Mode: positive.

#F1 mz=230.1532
158.0995/0.053
159.0698/0.051
159.1089/0.046
172.0744/0.054 C11H10NO+ (C4H10 lost)
173.1195/0.227
174.1216/0.052
176.0698/0.298
186.0892/0.193 C12H12NO+ (C3H8 lost)
187.0976/0.632
188.1018/0.086
200.1045/0.091 C13H14NO+ (C2H6 lost)
201.1161/0.169
202.1227/1.000
203.1288/0.081
204.0641/0.084
204.1003/0.094
214.1238/0.043
215.1299/0.205
216.1365/0.053 C14H18NO+ (CH2 lost)
230.1532/0.667 precursor
Annotation: Ion formula C15H20NO+; adduct and structure open. Retention time: 4.4 min.

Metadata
Source given for the study: food metagenome
Mass spectrometer: maXis
Extract: ethanol
Method: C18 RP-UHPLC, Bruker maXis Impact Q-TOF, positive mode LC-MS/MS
Material: food and beverage
Study: Global Foodomics dataset 3500
Repository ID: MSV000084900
